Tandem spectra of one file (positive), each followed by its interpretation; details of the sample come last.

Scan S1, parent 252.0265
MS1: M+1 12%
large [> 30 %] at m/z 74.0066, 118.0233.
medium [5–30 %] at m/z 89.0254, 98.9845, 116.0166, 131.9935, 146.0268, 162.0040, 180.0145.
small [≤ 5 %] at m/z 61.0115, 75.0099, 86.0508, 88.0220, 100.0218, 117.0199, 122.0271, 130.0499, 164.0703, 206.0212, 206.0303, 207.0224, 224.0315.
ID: No confident match or formula. Retention time: 8.6 min. Collision energy 30.

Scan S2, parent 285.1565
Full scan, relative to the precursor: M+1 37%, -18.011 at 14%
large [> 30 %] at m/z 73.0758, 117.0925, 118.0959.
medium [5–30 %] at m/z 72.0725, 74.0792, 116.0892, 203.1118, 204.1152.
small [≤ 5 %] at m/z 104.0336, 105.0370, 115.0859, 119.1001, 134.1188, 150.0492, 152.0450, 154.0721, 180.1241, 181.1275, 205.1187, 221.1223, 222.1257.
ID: Unknown. Retention time: 8.6 min. Collision energy 30.

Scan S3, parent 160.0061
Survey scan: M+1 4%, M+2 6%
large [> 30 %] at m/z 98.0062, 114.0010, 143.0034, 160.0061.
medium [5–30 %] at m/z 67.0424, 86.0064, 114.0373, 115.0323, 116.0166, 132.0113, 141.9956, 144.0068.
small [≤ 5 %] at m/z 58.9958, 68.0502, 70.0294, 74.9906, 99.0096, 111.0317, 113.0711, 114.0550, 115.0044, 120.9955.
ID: The ion is C5H6NO3S+. Retention time: 8.6 min. Collision energy 30.
Peak formulas, by exact mass: 70.0294: C3H4NO+ loss of C2H2O2S | 86.0064: C3H4NS+ loss of C2H2O3 | 98.0062: C4H4NS+ loss of CH2O3 | 114.0010: C4H4NOS+ loss of CH2O2 | 116.0166: C4H6NOS+ loss of CO2 | 132.0113: C4H6NO2S+ loss of CO | 141.9956: C5H4NO2S+ loss of H2O | 143.0034: C5H5NO2S+• | 160.0061: C5H6NO3S+ precursor

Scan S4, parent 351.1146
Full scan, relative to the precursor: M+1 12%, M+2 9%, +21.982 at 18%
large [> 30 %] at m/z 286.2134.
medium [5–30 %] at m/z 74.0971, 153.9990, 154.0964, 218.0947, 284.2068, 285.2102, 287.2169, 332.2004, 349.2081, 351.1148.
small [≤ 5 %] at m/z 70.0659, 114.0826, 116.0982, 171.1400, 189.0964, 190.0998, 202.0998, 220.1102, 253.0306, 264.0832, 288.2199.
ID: No confident match or formula. Retention time: 8.6 min. Collision energy 30.

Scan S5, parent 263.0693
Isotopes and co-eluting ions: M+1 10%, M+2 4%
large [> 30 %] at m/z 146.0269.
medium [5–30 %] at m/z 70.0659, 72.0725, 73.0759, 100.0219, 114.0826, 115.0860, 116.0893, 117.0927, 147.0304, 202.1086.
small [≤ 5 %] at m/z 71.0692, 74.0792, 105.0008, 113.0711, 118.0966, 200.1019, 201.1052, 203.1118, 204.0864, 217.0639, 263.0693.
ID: Ion C9H15N2O5S+, likely [M+H]+ of C9H14N2O5S; structure open. Likely class: Carboxylic acids and derivatives. Retention time: 8.6 min. Collision energy 30.
Peak formulas, by exact mass: 70.0659: C4H8N+ loss of C5H7NO5S | 73.0759: C3H9N2+ loss of C6H6O5S | 100.0219: C4H6NS+ loss of C5H9NO5 | 115.0860: C5H11N2O+ loss of C4H4O4S | 146.0269: C5H8NO2S+ loss of C4H7NO3 | 263.0693: C9H15N2O5S+ precursor

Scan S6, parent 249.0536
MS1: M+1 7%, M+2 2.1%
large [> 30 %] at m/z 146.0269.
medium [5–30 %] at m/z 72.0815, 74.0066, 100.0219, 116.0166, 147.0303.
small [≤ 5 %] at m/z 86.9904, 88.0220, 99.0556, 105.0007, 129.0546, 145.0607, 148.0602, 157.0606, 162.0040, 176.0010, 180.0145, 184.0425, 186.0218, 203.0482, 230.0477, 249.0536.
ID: Ion C8H13N2O5S+, likely [M+H]+ of C8H12N2O5S; structure open. Likely class: Carboxylic acids and derivatives. Retention time: 8.6 min. Collision energy 30.
Peak formulas, by exact mass: 72.0815: C4H10N+ loss of C4H3NO5S | 74.0066: C2H4NS+ loss of C6H9NO5 | 100.0219: C4H6NS+ loss of C4H7NO5 | 105.0007: C3H5O2S+ loss of C5H8N2O3 | 116.0166: C4H6NOS+ loss of C4H7NO4 | 146.0269: C5H8NO2S+ loss of C3H5NO3 | 249.0536: C8H13N2O5S+ precursor
Candidates for C8H12N2O5S [M+H]+, with the chance of each: CC1(C(=O)NCC(=O)O)NC(C(=O)O)CS1 (in silico): 0.16 | O=C(O)CNC(=O)C1CSCC(C(=O)O)N1 (in silico): 0.03 | not listed: 0.81

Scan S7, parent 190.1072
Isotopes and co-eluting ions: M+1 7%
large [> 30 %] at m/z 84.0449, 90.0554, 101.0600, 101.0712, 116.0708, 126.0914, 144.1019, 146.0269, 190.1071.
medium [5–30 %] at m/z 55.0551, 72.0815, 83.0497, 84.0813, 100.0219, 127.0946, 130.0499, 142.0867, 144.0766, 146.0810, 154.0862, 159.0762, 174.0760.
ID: The ion is C8H16NO4+. Likely class: Carboxylic acids and derivatives. Retention time: 8.6 min. Collision energy 30.
Peak formulas, by exact mass: 55.0551: C4H7+ loss of C4H9NO4 | 72.0815: C4H10N+ loss of C4H6O4 | 83.0497: C5H7O+ loss of C3H9NO3 | 84.0449: C4H6NO+ loss of C4H10O3 | 84.0813: C5H10N+ loss of C3H6O4 | 90.0554: C3H8NO2+ loss of C5H8O2 | 101.0600: C5H9O2+ loss of C3H7NO2 | 116.0708: C5H10NO2+ loss of C3H6O2 | 126.0914: C7H12NO+ loss of CH2O2 + H2O | 130.0499: C5H8NO3+ loss of C3H8O | 142.0867: C7H12NO2+ loss of CH4O2 | 144.1019: C7H14NO2+ loss of CH2O2 | 146.0810: C6H12NO3+ loss of C2H4O | 154.0862: C8H12NO2+ loss of 2 H2O | 174.0760: C7H12NO4+ loss of CH4 | 190.1071: C8H16NO4+ precursor

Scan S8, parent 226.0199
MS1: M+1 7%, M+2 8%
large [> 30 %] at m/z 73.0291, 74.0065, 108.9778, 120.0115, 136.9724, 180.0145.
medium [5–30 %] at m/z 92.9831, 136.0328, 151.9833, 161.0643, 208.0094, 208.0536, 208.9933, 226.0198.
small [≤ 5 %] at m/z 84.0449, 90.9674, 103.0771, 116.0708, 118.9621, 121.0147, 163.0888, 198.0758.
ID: Ion C6H12NO4S2+, likely [M+H]+ of C6H11NO4S2; structure open. Likely class: Carboxylic acids and derivatives. Retention time: 8.7 min. Collision energy 30.
Peak formulas, by exact mass: 73.0291: C3H5O2+ loss of C3H7NO2S2 | 74.0065: C2H4NS+ loss of C4H8O4S | 92.9831: C2H5S2+ loss of C4H7NO4 | 108.9778: C2H5OS2+ loss of C4H7NO3 | 116.0708: C5H10NO2+ loss of CH2O2S2 | 120.0115: C3H6NO2S+ loss of C3H6O2S | 136.9724: C3H5O2S2+ loss of C3H7NO2 | 151.9833: C3H6NO2S2+ loss of C3H6O2 | 180.0145: C5H10NO2S2+ loss of CH2O2 | 208.0094: C6H10NO3S2+ loss of H2O | 208.9933: C6H9O4S2+ loss of NH3 | 226.0198: C6H12NO4S2+ precursor
Candidates for C6H11NO4S2 [M+H]+, with the chance of each: 2-amino-3-(2-formyloxyethyldisulfanyl)propanoic acid, NC(CSSCCOC=O)C(=O)O: 0.15 | 2-amino-3-(2-carboxyethyldisulfanyl)propanoic acid, NC(CSSCCC(=O)O)C(=O)O (in silico): 0.06 | 2-amino-3-(1-carboxyethyldisulfanyl)propanoic acid, CC(SSCC(N)C(=O)O)C(=O)O: 0.05 | not listed: 0.74

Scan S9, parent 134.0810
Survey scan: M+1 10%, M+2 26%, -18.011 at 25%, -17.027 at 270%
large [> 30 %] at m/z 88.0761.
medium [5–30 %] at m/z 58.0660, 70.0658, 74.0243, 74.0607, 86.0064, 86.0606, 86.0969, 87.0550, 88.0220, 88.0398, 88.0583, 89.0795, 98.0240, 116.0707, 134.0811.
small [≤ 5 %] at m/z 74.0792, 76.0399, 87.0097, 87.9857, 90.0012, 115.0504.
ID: Ion C5H12NO3+, likely [M+H]+ of C5H11NO3; structure open. Likely class: Carboxylic acids and derivatives. Retention time: 8.7 min. Collision energy 30.
Peak formulas, by exact mass: 58.0660: C3H8N+ loss of C2H4O3 | 70.0658: C4H8N+ loss of CH2O2 + H2O | 74.0243: C2H4NO2+ loss of C3H8O | 74.0607: C3H8NO+ loss of C2H4O2 | 86.0606: C4H8NO+ loss of CH4O2 | 88.0398: C3H6NO2+ loss of C2H6O | 88.0761: C4H10NO+ loss of CH2O2 | 116.0707: C5H10NO2+ loss of H2O | 134.0811: C5H12NO3+ precursor

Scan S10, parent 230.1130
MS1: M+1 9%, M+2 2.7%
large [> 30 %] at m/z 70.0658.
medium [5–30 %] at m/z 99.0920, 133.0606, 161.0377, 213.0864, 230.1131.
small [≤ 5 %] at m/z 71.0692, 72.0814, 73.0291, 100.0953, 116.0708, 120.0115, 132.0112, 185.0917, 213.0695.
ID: Ion C9H16N3O4+, likely [M+H]+ of C9H15N3O4; structure open. Retention time: 8.7 min. Collision energy 30.
Peak formulas, by exact mass: 70.0658: C4H8N+ loss of C5H8N2O4 | 99.0920: C5H11N2+ loss of C4H5NO4 | 133.0606: C4H9N2O3+ loss of C5H7NO | 213.0864: C9H13N2O4+ loss of NH3 | 230.1131: C9H16N3O4+ precursor
Candidates for C9H15N3O4 [M+H]+, with the chance of each: prolylasparagine, NC(=O)CC(NC(=O)C1CCCN1)C(=O)O: 0.18 | not listed: 0.82

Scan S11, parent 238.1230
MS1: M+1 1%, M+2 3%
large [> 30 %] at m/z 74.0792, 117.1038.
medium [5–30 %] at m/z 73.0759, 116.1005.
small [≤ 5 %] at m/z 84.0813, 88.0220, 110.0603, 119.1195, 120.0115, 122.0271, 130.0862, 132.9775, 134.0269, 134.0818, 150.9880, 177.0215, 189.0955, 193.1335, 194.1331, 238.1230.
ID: No annotation. Retention time: 8.7 min. Collision energy 30.

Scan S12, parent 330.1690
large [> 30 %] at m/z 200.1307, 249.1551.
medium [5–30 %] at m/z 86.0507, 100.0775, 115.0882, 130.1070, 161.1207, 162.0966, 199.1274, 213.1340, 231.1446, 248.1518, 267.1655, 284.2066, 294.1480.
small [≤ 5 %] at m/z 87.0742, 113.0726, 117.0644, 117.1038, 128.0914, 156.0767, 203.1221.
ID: Not annotated. Retention time: 8.8 min. Collision energy 30.

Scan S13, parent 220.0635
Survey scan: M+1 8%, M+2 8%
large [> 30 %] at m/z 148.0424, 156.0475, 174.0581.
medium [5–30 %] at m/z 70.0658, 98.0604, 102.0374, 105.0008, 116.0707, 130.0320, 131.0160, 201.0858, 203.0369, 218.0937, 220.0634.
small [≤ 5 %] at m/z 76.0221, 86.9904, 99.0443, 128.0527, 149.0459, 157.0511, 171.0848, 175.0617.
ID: Ion C8H14NO4S+, likely [M+H]+ of C8H13NO4S; structure open. Likely class: Carboxylic acids and derivatives. Retention time: 8.8 min. Collision energy 30.
Peak formulas, by exact mass: 70.0658: C4H8N+ loss of C4H6O4S | 76.0221: C2H6NS+ loss of C6H8O4 | 86.9904: C3H3OS+ loss of C5H11NO3 | 98.0604: C5H8NO+ loss of C3H6O3S | 99.0443: C5H7O2+ loss of C3H7NO2S | 102.0374: C4H8NS+ loss of C4H6O4 | 105.0008: C3H5O2S+ loss of C5H9NO2 | 116.0707: C5H10NO2+ loss of C3H4O2S | 128.0527: C6H10NS+ loss of C2H4O4 | 130.0320: C5H8NOS+ loss of C3H6O3 | 131.0160: C5H7O2S+ loss of C3H7NO2 | 148.0424: C5H10NO2S+ loss of C3H4O2 | 156.0475: C7H10NOS+ loss of CH2O2 + H2O | 174.0581: C7H12NO2S+ loss of CH2O2 | 203.0369: C8H11O4S+ loss of NH3 | 220.0634: C8H14NO4S+ precursor

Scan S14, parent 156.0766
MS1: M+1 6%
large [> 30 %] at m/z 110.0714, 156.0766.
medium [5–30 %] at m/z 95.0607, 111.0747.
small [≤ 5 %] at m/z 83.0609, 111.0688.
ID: C6H9N3O2, seen as [M+H]+; assigned to histidine, NC(Cc1c[nH]cn1)C(=O)O. Likely class: Carboxylic acids and derivatives. Retention time: 8.9 min. Collision energy 30.
Peak formulas, by exact mass: 95.0607: C5H7N2+ loss of CH3NO2 | 110.0714: C5H8N3+ histidine immonium | 156.0766: C6H10N3O2+ precursor
Candidates for C6H9N3O2 [M+H]+, with the chance of each: histidine, NC(Cc1c[nH]cn1)C(=O)O: 0.91 | not listed: 0.09

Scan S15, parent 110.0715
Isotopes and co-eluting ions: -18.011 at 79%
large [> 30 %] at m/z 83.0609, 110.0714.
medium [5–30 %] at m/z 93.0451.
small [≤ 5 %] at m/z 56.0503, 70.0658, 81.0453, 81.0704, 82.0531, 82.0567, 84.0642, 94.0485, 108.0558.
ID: The ion is C5H8N3+. May be an in-source fragment. Retention time: 8.9 min. Collision energy 30.
Peak formulas, by exact mass: 56.0503: C3H6N+ loss of C2H2N2 | 81.0453: C4H5N2+ loss of CH3N | 83.0609: C4H7N2+ loss of HCN | 93.0451: C5H5N2+ loss of NH3 | 110.0714: C5H8N3+ precursor

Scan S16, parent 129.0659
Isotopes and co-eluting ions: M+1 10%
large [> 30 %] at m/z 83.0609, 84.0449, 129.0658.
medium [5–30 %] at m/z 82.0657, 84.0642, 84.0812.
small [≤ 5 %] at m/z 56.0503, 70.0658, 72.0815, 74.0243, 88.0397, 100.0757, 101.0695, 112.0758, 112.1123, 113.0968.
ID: The ion is C5H9N2O2+. Likely class: Carboxylic acids and derivatives. Retention time: 8.9 min. Collision energy 30.
Peak formulas, by exact mass: 83.0609: C4H7N2+ loss of CH2O2 | 84.0449: C4H6NO+ loss of CH3NO | 129.0658: C5H9N2O2+ precursor
Candidates, with the chance of each: Glutamine, NC(=O)CCC(N)C(=O)O as [M+H-H2O]+: 0.30 | 2-Amino-4-cyanobutanoic acid, N#CCCC(N)C(=O)O as [M+H]+: 0.17 | 5-amino-3,4-dihydro-2H-pyrrole-2-carboxylic acid, NC1=NC(C(=O)O)CC1 as [M+H]+: 0.06 | not listed: 0.47

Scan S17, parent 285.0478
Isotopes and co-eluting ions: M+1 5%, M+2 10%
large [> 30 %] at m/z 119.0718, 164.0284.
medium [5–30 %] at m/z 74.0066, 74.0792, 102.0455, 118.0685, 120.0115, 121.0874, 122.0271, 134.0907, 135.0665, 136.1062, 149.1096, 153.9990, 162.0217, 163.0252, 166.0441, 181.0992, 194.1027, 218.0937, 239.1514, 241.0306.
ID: No confident match or formula. Retention time: 8.9 min. Collision energy 30.

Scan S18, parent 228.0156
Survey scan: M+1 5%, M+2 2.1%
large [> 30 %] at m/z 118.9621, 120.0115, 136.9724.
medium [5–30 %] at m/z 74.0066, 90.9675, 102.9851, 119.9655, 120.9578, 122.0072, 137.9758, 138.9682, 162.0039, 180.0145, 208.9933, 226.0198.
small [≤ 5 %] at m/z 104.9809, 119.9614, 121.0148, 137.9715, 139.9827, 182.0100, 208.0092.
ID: No confident match or formula. Retention time: 8.9 min. Collision energy 30.

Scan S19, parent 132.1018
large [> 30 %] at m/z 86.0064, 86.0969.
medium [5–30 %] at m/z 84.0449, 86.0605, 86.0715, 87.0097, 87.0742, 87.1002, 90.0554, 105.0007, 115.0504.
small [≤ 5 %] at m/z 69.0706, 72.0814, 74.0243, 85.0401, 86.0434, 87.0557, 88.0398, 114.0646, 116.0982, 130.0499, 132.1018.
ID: The ion is C6H14NO2+. Likely class: Carboxylic acids and derivatives. Retention time: 8.9 min. Collision energy 30.
Peak formulas, by exact mass: 84.0449: C4H6NO+ loss of C2H8O | 86.0605: C4H8NO+ loss of C2H6O | 86.0969: C5H12N+ loss of CH2O2 | 90.0554: C3H8NO2+ loss of C3H6 | 132.1018: C6H14NO2+ precursor
Candidates for C6H13NO2 [M+H]+, with the chance of each: Leucine, CC(C)CC(N)C(=O)O: 0.07 | Isoleucine, CCC(C)C(N)C(=O)O: 0.05 | not listed: 0.88

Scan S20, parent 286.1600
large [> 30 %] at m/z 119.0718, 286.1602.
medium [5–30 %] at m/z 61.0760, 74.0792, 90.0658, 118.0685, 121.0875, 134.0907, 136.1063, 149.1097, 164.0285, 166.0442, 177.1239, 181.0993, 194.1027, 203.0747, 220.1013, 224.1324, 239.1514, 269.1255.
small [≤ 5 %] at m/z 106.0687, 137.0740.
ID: No confident match or formula. Retention time: 9.0 min. Collision energy 30.

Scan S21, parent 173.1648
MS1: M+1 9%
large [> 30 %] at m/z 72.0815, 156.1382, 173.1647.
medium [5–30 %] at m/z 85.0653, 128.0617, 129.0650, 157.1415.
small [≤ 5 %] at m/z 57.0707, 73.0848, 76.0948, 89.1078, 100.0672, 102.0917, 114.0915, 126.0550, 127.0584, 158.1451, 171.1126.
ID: Ion C9H21N2O+, likely [M+H]+ of C9H20N2O; structure open. Likely class: Carboximidic acids and derivatives. Retention time: 9.0 min. Collision energy 30.
Peak formulas, by exact mass: 72.0815: C4H10N+ loss of C5H11NO | 85.0653: C5H9O+ loss of C4H12N2 | 114.0915: C6H12NO+ loss of C3H9N | 156.1382: C9H18NO+ loss of NH3 | 173.1647: C9H21N2O+ precursor

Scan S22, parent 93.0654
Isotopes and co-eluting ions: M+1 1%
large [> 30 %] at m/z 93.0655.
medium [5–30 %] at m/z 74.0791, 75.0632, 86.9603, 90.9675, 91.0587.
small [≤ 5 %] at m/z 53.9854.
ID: Not annotated. Retention time: 9.0 min. Collision energy 30.

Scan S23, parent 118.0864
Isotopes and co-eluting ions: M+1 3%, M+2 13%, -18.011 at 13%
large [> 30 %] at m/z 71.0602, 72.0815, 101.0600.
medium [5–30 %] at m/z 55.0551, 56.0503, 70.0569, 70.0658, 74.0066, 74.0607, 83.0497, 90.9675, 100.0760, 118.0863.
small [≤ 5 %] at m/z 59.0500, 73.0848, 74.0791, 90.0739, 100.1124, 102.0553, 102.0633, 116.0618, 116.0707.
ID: The ion is C5H12NO2+. Retention time: 9.0 min. Collision energy 30.
Peak formulas, by exact mass: 55.0551: C4H7+ loss of CH5NO2 | 56.0503: C3H6N+ loss of C2H6O2 | 70.0658: C4H8N+ loss of CH4O2 | 72.0815: C4H10N+ loss of CH2O2 | 74.0607: C3H8NO+ loss of C2H4O | 83.0497: C5H7O+ loss of H2O + NH3 | 100.0760: C5H10NO+ loss of H2O | 101.0600: C5H9O2+ loss of NH3 | 118.0863: C5H12NO2+ precursor

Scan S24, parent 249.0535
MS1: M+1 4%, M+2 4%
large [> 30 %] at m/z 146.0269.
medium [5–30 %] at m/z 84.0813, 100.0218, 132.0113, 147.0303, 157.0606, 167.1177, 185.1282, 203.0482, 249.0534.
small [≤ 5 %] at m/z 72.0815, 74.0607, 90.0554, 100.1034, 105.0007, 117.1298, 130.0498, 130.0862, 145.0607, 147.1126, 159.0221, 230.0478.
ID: Ion C8H13N2O5S+, likely [M+H]+ of C8H12N2O5S; structure open. Likely class: Carboxylic acids and derivatives. Retention time: 9.0 min. Collision energy 30.
Peak formulas, by exact mass: 72.0815: C4H10N+ loss of C4H3NO5S | 84.0813: C5H10N+ loss of C3H3NO5S | 100.0218: C4H6NS+ loss of C4H7NO5 | 132.0113: C4H6NO2S+ loss of C4H7NO3 | 146.0269: C5H8NO2S+ loss of C3H5NO3 | 157.0606: C6H9N2O3+ loss of C2H4O2S | 203.0482: C7H11N2O3S+ loss of CH2O2 | 249.0534: C8H13N2O5S+ precursor
Candidates for C8H12N2O5S [M+H]+, with the chance of each: CC1(C(=O)NCC(=O)O)NC(C(=O)O)CS1 (in silico): 0.16 | O=C(O)CNC(=O)C1CSCC(C(=O)O)N1 (in silico): 0.03 | not listed: 0.81

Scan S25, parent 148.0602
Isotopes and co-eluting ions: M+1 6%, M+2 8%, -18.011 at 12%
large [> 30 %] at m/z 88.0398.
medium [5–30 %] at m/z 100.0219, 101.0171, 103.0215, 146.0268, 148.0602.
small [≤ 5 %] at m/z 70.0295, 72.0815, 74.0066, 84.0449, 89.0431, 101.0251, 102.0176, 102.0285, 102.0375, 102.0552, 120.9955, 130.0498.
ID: Ion C5H10NO4+, likely [M+H]+ of C5H9NO4; structure open. Retention time: 9.0 min. Collision energy 30.
Peak formulas, by exact mass: 88.0398: C3H6NO2+ loss of C2H4O2 | 148.0602: C5H10NO4+ precursor

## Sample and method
Sample origin: Mus musculus gut microbiota
Instrument: Thermo Q Exactive Orbitrap
Dose: 4 g/L
Material: culture medium of fecal microbiota
Treatment: 13C-inulin
Time: 24 h
Method: HILIC positive mode
Run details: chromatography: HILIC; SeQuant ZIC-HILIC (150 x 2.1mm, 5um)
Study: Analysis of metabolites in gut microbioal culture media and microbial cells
